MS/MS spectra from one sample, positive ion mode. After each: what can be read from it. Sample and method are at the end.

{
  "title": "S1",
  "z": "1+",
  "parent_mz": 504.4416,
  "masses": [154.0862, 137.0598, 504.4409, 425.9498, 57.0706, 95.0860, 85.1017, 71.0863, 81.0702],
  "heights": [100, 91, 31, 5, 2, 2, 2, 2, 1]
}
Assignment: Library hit: CCCCCCCCCCCCCCCCCCCCCCCC(=O)NCCc1ccc(O)c(O)c1; C32H57NO3; [M+H]+. The spectrum does not place double bonds or branches. tR 442 s.
Assigned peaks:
  m/z 57.0706 C4H9+
  m/z 71.0863 C5H11+
  m/z 81.0702 C6H9+
  m/z 95.0860 C7H11+
  m/z 137.0598 C8H9O2+
  m/z 154.0862 C8H12NO2+
  m/z 504.4409 C32H58NO3+ (precursor)

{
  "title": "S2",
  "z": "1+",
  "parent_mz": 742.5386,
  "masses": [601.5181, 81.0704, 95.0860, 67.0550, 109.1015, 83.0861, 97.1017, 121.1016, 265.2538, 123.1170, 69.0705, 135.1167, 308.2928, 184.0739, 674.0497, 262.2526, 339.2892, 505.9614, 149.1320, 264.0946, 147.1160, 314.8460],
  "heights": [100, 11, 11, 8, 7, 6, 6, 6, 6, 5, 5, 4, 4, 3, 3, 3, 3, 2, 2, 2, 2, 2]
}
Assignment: Fragments are those of a phosphatidylethanolamine. Mass fits PE 36:3, C41H76NO8P, as [M+H]+. tR 438 s.
Assigned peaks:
  m/z 67.0550 C5H7+
  m/z 69.0705 C5H9+
  m/z 81.0704 C6H9+
  m/z 83.0861 C6H11+
  m/z 95.0860 C7H11+
  m/z 97.1017 C7H13+
  m/z 109.1015 C8H13+
  m/z 121.1016 C9H13+
  m/z 123.1170 C9H15+
  m/z 135.1167 C10H15+
  m/z 265.2538 C18H33O+
  m/z 601.5181 C39H69O4+

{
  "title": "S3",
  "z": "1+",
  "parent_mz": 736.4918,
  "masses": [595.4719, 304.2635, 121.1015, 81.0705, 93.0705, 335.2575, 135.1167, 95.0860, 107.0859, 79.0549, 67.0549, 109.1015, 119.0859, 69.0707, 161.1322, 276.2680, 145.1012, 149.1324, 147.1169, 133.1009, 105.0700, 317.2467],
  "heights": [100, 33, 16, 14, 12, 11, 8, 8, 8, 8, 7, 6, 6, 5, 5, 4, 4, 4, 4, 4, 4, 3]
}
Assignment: Fragments are those of a phosphatidylethanolamine. Mass fits PE 36:6, C41H70NO8P, as [M+H]+. tR 439 s.
Assigned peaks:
  m/z 67.0549 C5H7+
  m/z 69.0707 C5H9+
  m/z 79.0549 C6H7+
  m/z 81.0705 C6H9+
  m/z 93.0705 C7H9+
  m/z 95.0860 C7H11+
  m/z 107.0859 C8H11+
  m/z 109.1015 C8H13+
  m/z 119.0859 C9H11+
  m/z 121.1015 C9H13+
  m/z 135.1167 C10H15+
  m/z 145.1012 C11H13+
  m/z 147.1169 C11H15+
  m/z 149.1324 C11H17+
  m/z 161.1322 C12H17+
  m/z 276.2680 C19H34N+
  m/z 304.2635 C20H34NO+
  m/z 335.2575 C21H35O3+

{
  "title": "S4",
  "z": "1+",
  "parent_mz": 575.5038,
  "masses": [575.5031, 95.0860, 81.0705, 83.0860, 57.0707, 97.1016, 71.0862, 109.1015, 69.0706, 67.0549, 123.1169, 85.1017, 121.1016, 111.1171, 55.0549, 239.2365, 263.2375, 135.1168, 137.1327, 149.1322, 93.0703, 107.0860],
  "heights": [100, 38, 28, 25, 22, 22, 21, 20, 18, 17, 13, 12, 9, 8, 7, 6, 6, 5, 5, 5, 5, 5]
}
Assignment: Likely formula C37H68O5 ([M+H-H2O]+, ion C37H67O4+). Class: Glycerolipids. tR 438 s.
Assigned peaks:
  m/z 55.0549 C4H7+
  m/z 57.0707 C4H9+
  m/z 67.0549 C5H7+
  m/z 69.0706 C5H9+
  m/z 71.0862 C5H11+
  m/z 81.0705 C6H9+
  m/z 83.0860 C6H11+
  m/z 85.1017 C6H13+
  m/z 93.0703 C7H9+
  m/z 95.0860 C7H11+
  m/z 97.1016 C7H13+
  m/z 107.0860 C8H11+
  m/z 109.1015 C8H13+
  m/z 111.1171 C8H15+
  m/z 121.1016 C9H13+
  m/z 123.1169 C9H15+
  m/z 135.1168 C10H15+
  m/z 137.1327 C10H17+
  m/z 149.1322 C11H17+
  m/z 239.2365 C16H31O+
  m/z 263.2375 C18H31O+
  m/z 575.5031 C37H67O4+ (precursor)

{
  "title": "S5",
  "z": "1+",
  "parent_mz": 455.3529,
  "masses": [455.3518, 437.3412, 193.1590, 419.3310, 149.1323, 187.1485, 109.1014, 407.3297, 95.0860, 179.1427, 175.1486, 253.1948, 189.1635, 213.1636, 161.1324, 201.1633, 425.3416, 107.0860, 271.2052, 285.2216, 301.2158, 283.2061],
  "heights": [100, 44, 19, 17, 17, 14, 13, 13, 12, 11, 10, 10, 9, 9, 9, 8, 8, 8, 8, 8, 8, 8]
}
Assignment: The ion is C30H47O3+. Class: Prenol lipids. tR 435 s.
Assigned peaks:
  m/z 95.0860 C7H11+
  m/z 107.0860 C8H11+
  m/z 109.1014 C8H13+
  m/z 149.1323 C11H17+
  m/z 161.1324 C12H17+
  m/z 175.1486 C13H19+
  m/z 179.1427 C12H19O+
  m/z 187.1485 C14H19+
  m/z 189.1635 C14H21+
  m/z 193.1590 C13H21O+
  m/z 201.1633 C15H21+
  m/z 213.1636 C16H21+
  m/z 253.1948 C19H25+
  m/z 271.2052 C19H27O+
  m/z 283.2061 C20H27O+
  m/z 285.2216 C20H29O+
  m/z 301.2158 C20H29O2+
  m/z 407.3297 C29H43O+
  m/z 419.3310 C30H43O+
  m/z 425.3416 C29H45O2+
  m/z 437.3412 C30H45O2+
  m/z 455.3518 C30H47O3+ (precursor)

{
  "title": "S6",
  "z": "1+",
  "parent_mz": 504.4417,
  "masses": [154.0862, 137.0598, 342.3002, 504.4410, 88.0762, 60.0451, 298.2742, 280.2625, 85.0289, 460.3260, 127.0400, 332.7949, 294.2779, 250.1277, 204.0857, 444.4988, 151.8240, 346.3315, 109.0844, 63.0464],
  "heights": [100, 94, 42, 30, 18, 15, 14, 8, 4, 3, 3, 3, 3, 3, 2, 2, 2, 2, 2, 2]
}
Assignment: The ion is C32H58NO3+. Class: Phenols. tR 436 s.
Assigned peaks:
  m/z 60.0451 C2H6NO+
  m/z 85.0289 C4H5O2+
  m/z 88.0762 C4H10NO+
  m/z 137.0598 C8H9O2+
  m/z 154.0862 C8H12NO2+
  m/z 298.2742 C18H36NO2+
  m/z 342.3002 C20H40NO3+
  m/z 504.4410 C32H58NO3+ (precursor)

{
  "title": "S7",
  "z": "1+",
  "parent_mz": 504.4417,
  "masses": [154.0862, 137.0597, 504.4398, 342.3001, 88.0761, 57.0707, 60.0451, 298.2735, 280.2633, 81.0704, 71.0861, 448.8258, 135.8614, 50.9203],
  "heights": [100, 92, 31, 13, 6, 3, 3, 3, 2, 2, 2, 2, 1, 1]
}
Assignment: C32H57NO3, [M+H]+: CCCCCCCCCCCCCCCCCCCCCCCC(=O)NCCc1ccc(O)c(O)c1 or an isomer (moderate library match). Chain, branch and double-bond positions are not determined. tR 437 s.
Assigned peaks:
  m/z 57.0707 C4H9+
  m/z 71.0861 C5H11+
  m/z 81.0704 C6H9+
  m/z 137.0597 C8H9O2+
  m/z 154.0862 C8H12NO2+
  m/z 504.4398 C32H58NO3+ (precursor)

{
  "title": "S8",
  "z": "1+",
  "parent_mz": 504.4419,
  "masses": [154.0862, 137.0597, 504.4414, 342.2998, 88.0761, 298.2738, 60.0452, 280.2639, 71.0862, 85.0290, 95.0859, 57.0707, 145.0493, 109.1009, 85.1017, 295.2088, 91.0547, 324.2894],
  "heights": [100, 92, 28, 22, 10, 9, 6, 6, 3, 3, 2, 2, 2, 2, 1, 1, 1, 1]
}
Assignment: C32H57NO3, [M+H]+: CCCCCCCCCCCCCCCCCCCCCCCC(=O)NCCc1ccc(O)c(O)c1 or an isomer (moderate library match). Chain isomers are possible. tR 438 s.
Assigned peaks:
  m/z 57.0707 C4H9+
  m/z 71.0862 C5H11+
  m/z 91.0547 C7H7+
  m/z 95.0859 C7H11+
  m/z 137.0597 C8H9O2+
  m/z 154.0862 C8H12NO2+
  m/z 504.4414 C32H58NO3+ (precursor)

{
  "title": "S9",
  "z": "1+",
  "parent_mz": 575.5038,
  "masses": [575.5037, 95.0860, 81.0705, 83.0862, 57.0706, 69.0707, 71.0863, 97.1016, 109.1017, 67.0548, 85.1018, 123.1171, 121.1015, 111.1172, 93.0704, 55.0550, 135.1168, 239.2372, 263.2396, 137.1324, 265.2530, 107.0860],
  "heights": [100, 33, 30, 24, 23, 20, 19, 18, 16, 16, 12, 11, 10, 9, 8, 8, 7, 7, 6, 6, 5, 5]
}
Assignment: Likely formula C37H68O5 ([M+H-H2O]+, ion C37H67O4+). Class: Glycerolipids. tR 434 s.
Assigned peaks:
  m/z 55.0550 C4H7+
  m/z 57.0706 C4H9+
  m/z 67.0548 C5H7+
  m/z 69.0707 C5H9+
  m/z 71.0863 C5H11+
  m/z 81.0705 C6H9+
  m/z 83.0862 C6H11+
  m/z 85.1018 C6H13+
  m/z 93.0704 C7H9+
  m/z 95.0860 C7H11+
  m/z 97.1016 C7H13+
  m/z 107.0860 C8H11+
  m/z 109.1017 C8H13+
  m/z 111.1172 C8H15+
  m/z 121.1015 C9H13+
  m/z 123.1171 C9H15+
  m/z 135.1168 C10H15+
  m/z 137.1324 C10H17+
  m/z 239.2372 C16H31O+
  m/z 265.2530 C18H33O+
  m/z 575.5037 C37H67O4+ (precursor)

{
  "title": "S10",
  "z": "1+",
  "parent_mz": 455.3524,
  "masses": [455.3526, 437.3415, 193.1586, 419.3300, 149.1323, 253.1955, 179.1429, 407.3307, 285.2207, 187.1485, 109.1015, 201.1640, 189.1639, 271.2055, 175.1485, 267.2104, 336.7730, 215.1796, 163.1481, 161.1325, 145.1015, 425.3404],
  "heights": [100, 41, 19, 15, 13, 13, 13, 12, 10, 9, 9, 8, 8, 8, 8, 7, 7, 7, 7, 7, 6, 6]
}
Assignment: The ion is C30H47O3+. Class: Prenol lipids. tR 431 s.
Assigned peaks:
  m/z 109.1015 C8H13+
  m/z 145.1015 C11H13+
  m/z 149.1323 C11H17+
  m/z 161.1325 C12H17+
  m/z 163.1481 C12H19+
  m/z 175.1485 C13H19+
  m/z 179.1429 C12H19O+
  m/z 187.1485 C14H19+
  m/z 189.1639 C14H21+
  m/z 193.1586 C13H21O+
  m/z 201.1640 C15H21+
  m/z 215.1796 C16H23+
  m/z 253.1955 C19H25+
  m/z 267.2104 C20H27+
  m/z 271.2055 C19H27O+
  m/z 285.2207 C20H29O+
  m/z 407.3307 C29H43O+
  m/z 419.3300 C30H43O+
  m/z 425.3404 C29H45O2+
  m/z 437.3415 C30H45O2+
  m/z 455.3526 C30H47O3+ (precursor)

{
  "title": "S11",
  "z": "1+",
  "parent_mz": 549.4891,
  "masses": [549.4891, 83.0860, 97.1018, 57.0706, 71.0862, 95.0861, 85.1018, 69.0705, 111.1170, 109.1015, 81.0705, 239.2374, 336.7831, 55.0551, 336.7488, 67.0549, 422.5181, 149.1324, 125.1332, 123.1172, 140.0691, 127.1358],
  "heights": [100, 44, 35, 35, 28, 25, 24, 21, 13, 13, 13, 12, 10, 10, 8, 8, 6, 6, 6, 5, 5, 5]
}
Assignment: The ion is C35H65O4+. tR 436 s.
Assigned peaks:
  m/z 55.0551 C4H7+
  m/z 57.0706 C4H9+
  m/z 67.0549 C5H7+
  m/z 69.0705 C5H9+
  m/z 71.0862 C5H11+
  m/z 81.0705 C6H9+
  m/z 83.0860 C6H11+
  m/z 85.1018 C6H13+
  m/z 95.0861 C7H11+
  m/z 97.1018 C7H13+
  m/z 109.1015 C8H13+
  m/z 111.1170 C8H15+
  m/z 123.1172 C9H15+
  m/z 125.1332 C9H17+
  m/z 149.1324 C11H17+
  m/z 239.2374 C16H31O+
  m/z 549.4891 C35H65O4+ (precursor)

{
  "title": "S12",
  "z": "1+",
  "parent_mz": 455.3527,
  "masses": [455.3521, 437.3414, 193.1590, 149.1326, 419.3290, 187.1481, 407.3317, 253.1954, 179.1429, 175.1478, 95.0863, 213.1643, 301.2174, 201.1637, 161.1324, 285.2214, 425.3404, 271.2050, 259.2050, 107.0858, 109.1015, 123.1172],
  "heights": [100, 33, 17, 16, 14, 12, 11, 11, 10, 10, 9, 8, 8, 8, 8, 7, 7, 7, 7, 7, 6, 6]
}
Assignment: The ion is C30H47O3+. tR 431 s.
Assigned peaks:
  m/z 95.0863 C7H11+
  m/z 107.0858 C8H11+
  m/z 109.1015 C8H13+
  m/z 123.1172 C9H15+
  m/z 149.1326 C11H17+
  m/z 161.1324 C12H17+
  m/z 175.1478 C13H19+
  m/z 179.1429 C12H19O+
  m/z 187.1481 C14H19+
  m/z 193.1590 C13H21O+
  m/z 201.1637 C15H21+
  m/z 213.1643 C16H21+
  m/z 253.1954 C19H25+
  m/z 259.2050 C18H27O+
  m/z 271.2050 C19H27O+
  m/z 285.2214 C20H29O+
  m/z 301.2174 C20H29O2+
  m/z 407.3317 C29H43O+
  m/z 425.3404 C29H45O2+
  m/z 437.3414 C30H45O2+
  m/z 455.3521 C30H47O3+ (precursor)

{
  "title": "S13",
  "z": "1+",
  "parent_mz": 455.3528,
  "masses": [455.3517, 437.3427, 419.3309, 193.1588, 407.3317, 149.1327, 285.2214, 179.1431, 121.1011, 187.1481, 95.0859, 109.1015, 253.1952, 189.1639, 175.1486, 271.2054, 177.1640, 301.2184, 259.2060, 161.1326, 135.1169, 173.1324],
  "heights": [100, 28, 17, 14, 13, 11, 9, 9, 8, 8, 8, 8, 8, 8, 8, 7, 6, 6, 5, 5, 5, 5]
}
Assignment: The ion is C30H47O3+. tR 432 s.
Assigned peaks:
  m/z 95.0859 C7H11+
  m/z 109.1015 C8H13+
  m/z 121.1011 C9H13+
  m/z 135.1169 C10H15+
  m/z 149.1327 C11H17+
  m/z 161.1326 C12H17+
  m/z 173.1324 C13H17+
  m/z 175.1486 C13H19+
  m/z 177.1640 C13H21+
  m/z 179.1431 C12H19O+
  m/z 187.1481 C14H19+
  m/z 189.1639 C14H21+
  m/z 193.1588 C13H21O+
  m/z 253.1952 C19H25+
  m/z 259.2060 C18H27O+
  m/z 271.2054 C19H27O+
  m/z 285.2214 C20H29O+
  m/z 301.2184 C20H29O2+
  m/z 407.3317 C29H43O+
  m/z 419.3309 C30H43O+
  m/z 437.3427 C30H45O2+
  m/z 455.3517 C30H47O3+ (precursor)

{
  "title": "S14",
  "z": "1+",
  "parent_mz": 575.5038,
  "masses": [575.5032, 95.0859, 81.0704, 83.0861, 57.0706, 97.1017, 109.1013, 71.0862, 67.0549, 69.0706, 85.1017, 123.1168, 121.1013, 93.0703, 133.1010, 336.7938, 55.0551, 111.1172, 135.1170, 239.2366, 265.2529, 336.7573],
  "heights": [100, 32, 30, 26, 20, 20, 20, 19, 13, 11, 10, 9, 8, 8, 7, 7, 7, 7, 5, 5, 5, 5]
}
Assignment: Likely formula C37H68O5 ([M+H-H2O]+, ion C37H67O4+). Class: Glycerolipids. tR 433 s.
Assigned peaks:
  m/z 55.0551 C4H7+
  m/z 57.0706 C4H9+
  m/z 67.0549 C5H7+
  m/z 69.0706 C5H9+
  m/z 71.0862 C5H11+
  m/z 81.0704 C6H9+
  m/z 83.0861 C6H11+
  m/z 85.1017 C6H13+
  m/z 93.0703 C7H9+
  m/z 95.0859 C7H11+
  m/z 97.1017 C7H13+
  m/z 109.1013 C8H13+
  m/z 111.1172 C8H15+
  m/z 121.1013 C9H13+
  m/z 123.1168 C9H15+
  m/z 133.1010 C10H13+
  m/z 135.1170 C10H15+
  m/z 239.2366 C16H31O+
  m/z 265.2529 C18H33O+
  m/z 575.5032 C37H67O4+ (precursor)

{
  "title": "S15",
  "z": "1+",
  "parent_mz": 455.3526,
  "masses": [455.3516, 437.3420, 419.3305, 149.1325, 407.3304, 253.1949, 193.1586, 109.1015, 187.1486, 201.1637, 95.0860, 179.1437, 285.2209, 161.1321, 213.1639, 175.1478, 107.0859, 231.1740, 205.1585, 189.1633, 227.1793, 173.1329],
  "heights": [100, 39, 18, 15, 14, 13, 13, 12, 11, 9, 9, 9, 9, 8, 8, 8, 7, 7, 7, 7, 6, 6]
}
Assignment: The ion is C30H47O3+. tR 436 s.
Assigned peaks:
  m/z 95.0860 C7H11+
  m/z 107.0859 C8H11+
  m/z 109.1015 C8H13+
  m/z 149.1325 C11H17+
  m/z 161.1321 C12H17+
  m/z 173.1329 C13H17+
  m/z 175.1478 C13H19+
  m/z 179.1437 C12H19O+
  m/z 187.1486 C14H19+
  m/z 189.1633 C14H21+
  m/z 193.1586 C13H21O+
  m/z 201.1637 C15H21+
  m/z 205.1585 C14H21O+
  m/z 213.1639 C16H21+
  m/z 227.1793 C17H23+
  m/z 231.1740 C16H23O+
  m/z 253.1949 C19H25+
  m/z 285.2209 C20H29O+
  m/z 407.3304 C29H43O+
  m/z 419.3305 C30H43O+
  m/z 437.3420 C30H45O2+
  m/z 455.3516 C30H47O3+ (precursor)

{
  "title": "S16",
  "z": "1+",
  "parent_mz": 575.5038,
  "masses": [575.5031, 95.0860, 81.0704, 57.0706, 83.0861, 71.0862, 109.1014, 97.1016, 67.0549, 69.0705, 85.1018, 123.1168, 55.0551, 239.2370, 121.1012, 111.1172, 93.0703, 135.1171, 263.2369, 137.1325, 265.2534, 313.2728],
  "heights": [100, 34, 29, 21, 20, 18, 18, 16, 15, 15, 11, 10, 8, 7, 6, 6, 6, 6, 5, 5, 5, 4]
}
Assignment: Likely formula C37H68O5 ([M+H-H2O]+, ion C37H67O4+). Class: Glycerolipids. tR 436 s.
Assigned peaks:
  m/z 55.0551 C4H7+
  m/z 57.0706 C4H9+
  m/z 67.0549 C5H7+
  m/z 69.0705 C5H9+
  m/z 71.0862 C5H11+
  m/z 81.0704 C6H9+
  m/z 83.0861 C6H11+
  m/z 85.1018 C6H13+
  m/z 93.0703 C7H9+
  m/z 95.0860 C7H11+
  m/z 97.1016 C7H13+
  m/z 109.1014 C8H13+
  m/z 111.1172 C8H15+
  m/z 121.1012 C9H13+
  m/z 123.1168 C9H15+
  m/z 135.1171 C10H15+
  m/z 137.1325 C10H17+
  m/z 239.2370 C16H31O+
  m/z 263.2369 C18H31O+
  m/z 265.2534 C18H33O+
  m/z 575.5031 C37H67O4+ (precursor)

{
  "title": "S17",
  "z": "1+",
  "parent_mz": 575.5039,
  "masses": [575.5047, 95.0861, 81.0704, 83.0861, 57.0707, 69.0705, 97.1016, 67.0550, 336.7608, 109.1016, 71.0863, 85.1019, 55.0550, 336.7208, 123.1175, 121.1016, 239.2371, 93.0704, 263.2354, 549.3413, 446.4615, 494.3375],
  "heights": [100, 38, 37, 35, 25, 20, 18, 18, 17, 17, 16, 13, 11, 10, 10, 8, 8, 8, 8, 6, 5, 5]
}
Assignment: Likely formula C37H68O5 ([M+H-H2O]+, ion C37H67O4+). Class: Glycerolipids. tR 432 s.
Assigned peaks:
  m/z 55.0550 C4H7+
  m/z 57.0707 C4H9+
  m/z 67.0550 C5H7+
  m/z 69.0705 C5H9+
  m/z 71.0863 C5H11+
  m/z 81.0704 C6H9+
  m/z 83.0861 C6H11+
  m/z 85.1019 C6H13+
  m/z 93.0704 C7H9+
  m/z 95.0861 C7H11+
  m/z 97.1016 C7H13+
  m/z 109.1016 C8H13+
  m/z 121.1016 C9H13+
  m/z 123.1175 C9H15+
  m/z 239.2371 C16H31O+
  m/z 575.5047 C37H67O4+ (precursor)

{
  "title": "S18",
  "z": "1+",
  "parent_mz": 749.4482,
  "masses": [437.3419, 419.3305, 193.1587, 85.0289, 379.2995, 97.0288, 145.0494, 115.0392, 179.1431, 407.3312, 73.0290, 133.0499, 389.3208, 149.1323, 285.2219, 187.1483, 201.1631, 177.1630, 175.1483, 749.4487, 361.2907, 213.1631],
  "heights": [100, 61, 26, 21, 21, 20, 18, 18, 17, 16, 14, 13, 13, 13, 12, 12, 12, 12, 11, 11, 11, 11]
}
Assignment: The ion is C41H65O12+. Class: Prenol lipids. tR 436 s.
Assigned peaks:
  m/z 73.0290 C3H5O2+
  m/z 85.0289 C4H5O2+
  m/z 97.0288 C5H5O2+
  m/z 115.0392 C5H7O3+
  m/z 133.0499 C5H9O4+
  m/z 149.1323 C11H17+
  m/z 175.1483 C13H19+
  m/z 179.1431 C12H19O+
  m/z 187.1483 C14H19+
  m/z 193.1587 C13H21O+
  m/z 285.2219 C20H29O+
  m/z 361.2907 C27H37+
  m/z 379.2995 C27H39O+
  m/z 389.3208 C29H41+
  m/z 407.3312 C29H43O+
  m/z 419.3305 C30H43O+
  m/z 437.3419 C30H45O2+
  m/z 749.4487 C41H65O12+ (precursor)

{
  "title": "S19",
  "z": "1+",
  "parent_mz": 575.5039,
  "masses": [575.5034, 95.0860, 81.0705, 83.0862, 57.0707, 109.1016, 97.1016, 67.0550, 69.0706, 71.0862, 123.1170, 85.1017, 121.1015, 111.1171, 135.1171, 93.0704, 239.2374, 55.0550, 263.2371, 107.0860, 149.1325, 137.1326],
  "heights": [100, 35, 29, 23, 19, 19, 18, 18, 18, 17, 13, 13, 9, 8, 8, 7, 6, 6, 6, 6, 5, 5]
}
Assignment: Likely formula C37H68O5 ([M+H-H2O]+, ion C37H67O4+). Class: Glycerolipids. tR 439 s.
Assigned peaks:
  m/z 55.0550 C4H7+
  m/z 57.0707 C4H9+
  m/z 67.0550 C5H7+
  m/z 69.0706 C5H9+
  m/z 71.0862 C5H11+
  m/z 81.0705 C6H9+
  m/z 83.0862 C6H11+
  m/z 85.1017 C6H13+
  m/z 93.0704 C7H9+
  m/z 95.0860 C7H11+
  m/z 97.1016 C7H13+
  m/z 107.0860 C8H11+
  m/z 109.1016 C8H13+
  m/z 111.1171 C8H15+
  m/z 121.1015 C9H13+
  m/z 123.1170 C9H15+
  m/z 135.1171 C10H15+
  m/z 137.1326 C10H17+
  m/z 149.1325 C11H17+
  m/z 239.2374 C16H31O+
  m/z 263.2371 C18H31O+
  m/z 575.5034 C37H67O4+ (precursor)

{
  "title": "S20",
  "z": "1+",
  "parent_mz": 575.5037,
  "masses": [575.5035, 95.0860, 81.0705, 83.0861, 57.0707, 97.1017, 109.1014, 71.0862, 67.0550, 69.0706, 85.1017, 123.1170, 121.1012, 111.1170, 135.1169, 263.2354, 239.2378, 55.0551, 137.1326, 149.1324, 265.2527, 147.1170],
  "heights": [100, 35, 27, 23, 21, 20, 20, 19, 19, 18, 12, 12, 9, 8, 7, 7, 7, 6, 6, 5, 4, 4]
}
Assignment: Likely formula C37H68O5 ([M+H-H2O]+, ion C37H67O4+). Class: Glycerolipids. tR 440 s.
Assigned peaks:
  m/z 55.0551 C4H7+
  m/z 57.0707 C4H9+
  m/z 67.0550 C5H7+
  m/z 69.0706 C5H9+
  m/z 71.0862 C5H11+
  m/z 81.0705 C6H9+
  m/z 83.0861 C6H11+
  m/z 85.1017 C6H13+
  m/z 95.0860 C7H11+
  m/z 97.1017 C7H13+
  m/z 109.1014 C8H13+
  m/z 111.1170 C8H15+
  m/z 121.1012 C9H13+
  m/z 123.1170 C9H15+
  m/z 135.1169 C10H15+
  m/z 137.1326 C10H17+
  m/z 147.1170 C11H15+
  m/z 149.1324 C11H17+
  m/z 239.2378 C16H31O+
  m/z 265.2527 C18H33O+
  m/z 575.5035 C37H67O4+ (precursor)

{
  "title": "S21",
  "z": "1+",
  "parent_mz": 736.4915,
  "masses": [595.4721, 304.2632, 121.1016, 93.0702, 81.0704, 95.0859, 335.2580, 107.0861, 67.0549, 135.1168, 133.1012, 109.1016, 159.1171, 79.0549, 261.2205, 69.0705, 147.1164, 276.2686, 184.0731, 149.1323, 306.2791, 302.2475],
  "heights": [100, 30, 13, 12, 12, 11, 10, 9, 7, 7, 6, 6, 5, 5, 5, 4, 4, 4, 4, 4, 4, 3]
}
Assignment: PE 36:6, C41H70NO8P, [M+H]+; phosphatidylethanolamine by its class-specific fragments. tR 440 s.
Assigned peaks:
  m/z 67.0549 C5H7+
  m/z 69.0705 C5H9+
  m/z 79.0549 C6H7+
  m/z 81.0704 C6H9+
  m/z 93.0702 C7H9+
  m/z 95.0859 C7H11+
  m/z 107.0861 C8H11+
  m/z 109.1016 C8H13+
  m/z 121.1016 C9H13+
  m/z 133.1012 C10H13+
  m/z 135.1168 C10H15+
  m/z 147.1164 C11H15+
  m/z 149.1323 C11H17+
  m/z 159.1171 C12H15+
  m/z 276.2686 C19H34N+
  m/z 304.2632 C20H34NO+
  m/z 335.2580 C21H35O3+

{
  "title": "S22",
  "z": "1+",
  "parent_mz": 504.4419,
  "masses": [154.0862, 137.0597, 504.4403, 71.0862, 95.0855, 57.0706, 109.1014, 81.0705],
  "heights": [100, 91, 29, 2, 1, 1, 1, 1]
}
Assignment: Level 2: C32H57NO3 | [M+H]+ | CCCCCCCCCCCCCCCCCCCCCCCC(=O)NCCc1ccc(O)c(O)c1 The spectrum does not place double bonds or branches. tR 441 s.
Assigned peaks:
  m/z 57.0706 C4H9+
  m/z 71.0862 C5H11+
  m/z 81.0705 C6H9+
  m/z 95.0855 C7H11+
  m/z 137.0597 C8H9O2+
  m/z 154.0862 C8H12NO2+
  m/z 504.4403 C32H58NO3+ (precursor)

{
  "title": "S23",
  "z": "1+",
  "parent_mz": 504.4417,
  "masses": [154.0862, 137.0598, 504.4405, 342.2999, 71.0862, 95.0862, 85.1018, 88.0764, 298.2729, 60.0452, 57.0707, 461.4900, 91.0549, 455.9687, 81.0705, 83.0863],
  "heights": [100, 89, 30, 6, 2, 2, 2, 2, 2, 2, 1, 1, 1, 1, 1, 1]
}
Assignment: Level 2: C32H57NO3 | [M+H]+ | CCCCCCCCCCCCCCCCCCCCCCCC(=O)NCCc1ccc(O)c(O)c1 Chain, branch and double-bond positions are not determined. tR 440 s.
Assigned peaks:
  m/z 57.0707 C4H9+
  m/z 71.0862 C5H11+
  m/z 81.0705 C6H9+
  m/z 83.0863 C6H11+
  m/z 91.0549 C7H7+
  m/z 95.0862 C7H11+
  m/z 137.0598 C8H9O2+
  m/z 154.0862 C8H12NO2+
  m/z 504.4405 C32H58NO3+ (precursor)

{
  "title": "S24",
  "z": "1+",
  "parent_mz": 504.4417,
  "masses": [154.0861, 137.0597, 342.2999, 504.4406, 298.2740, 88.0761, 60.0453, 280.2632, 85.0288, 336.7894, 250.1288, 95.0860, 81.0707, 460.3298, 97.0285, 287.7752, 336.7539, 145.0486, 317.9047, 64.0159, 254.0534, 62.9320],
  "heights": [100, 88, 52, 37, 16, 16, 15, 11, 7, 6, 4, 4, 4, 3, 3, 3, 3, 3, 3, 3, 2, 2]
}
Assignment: The ion is C32H58NO3+. Class: Phenols. tR 435 s.
Assigned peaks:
  m/z 60.0453 C2H6NO+
  m/z 85.0288 C4H5O2+
  m/z 88.0761 C4H10NO+
  m/z 137.0597 C8H9O2+
  m/z 154.0861 C8H12NO2+
  m/z 280.2632 C18H34NO+
  m/z 298.2740 C18H36NO2+
  m/z 342.2999 C20H40NO3+
  m/z 504.4406 C32H58NO3+ (precursor)

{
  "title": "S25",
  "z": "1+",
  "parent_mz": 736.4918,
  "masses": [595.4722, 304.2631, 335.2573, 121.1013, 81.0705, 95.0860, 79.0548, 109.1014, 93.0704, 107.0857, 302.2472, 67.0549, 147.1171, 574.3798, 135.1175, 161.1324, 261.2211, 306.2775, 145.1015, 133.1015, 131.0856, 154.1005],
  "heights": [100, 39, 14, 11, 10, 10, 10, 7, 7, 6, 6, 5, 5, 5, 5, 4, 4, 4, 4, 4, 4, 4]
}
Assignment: Fragments are those of a phosphatidylethanolamine. Mass fits PE 36:6, C41H70NO8P, as [M+H]+. tR 438 s.
Assigned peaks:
  m/z 67.0549 C5H7+
  m/z 79.0548 C6H7+
  m/z 81.0705 C6H9+
  m/z 93.0704 C7H9+
  m/z 95.0860 C7H11+
  m/z 107.0857 C8H11+
  m/z 109.1014 C8H13+
  m/z 121.1013 C9H13+
  m/z 135.1175 C10H15+
  m/z 147.1171 C11H15+
  m/z 161.1324 C12H17+
  m/z 261.2211 C18H29O+
  m/z 302.2472 C20H32NO+
  m/z 304.2631 C20H34NO+
  m/z 335.2573 C21H35O3+

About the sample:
Organism or sample type: Anthyllis vulneraria
MS platform: Orbitrap Fusion
Study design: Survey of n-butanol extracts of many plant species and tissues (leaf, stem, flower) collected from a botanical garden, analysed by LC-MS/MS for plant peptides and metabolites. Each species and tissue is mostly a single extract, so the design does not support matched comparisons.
Setting: botanical garden, adult live plants
Title: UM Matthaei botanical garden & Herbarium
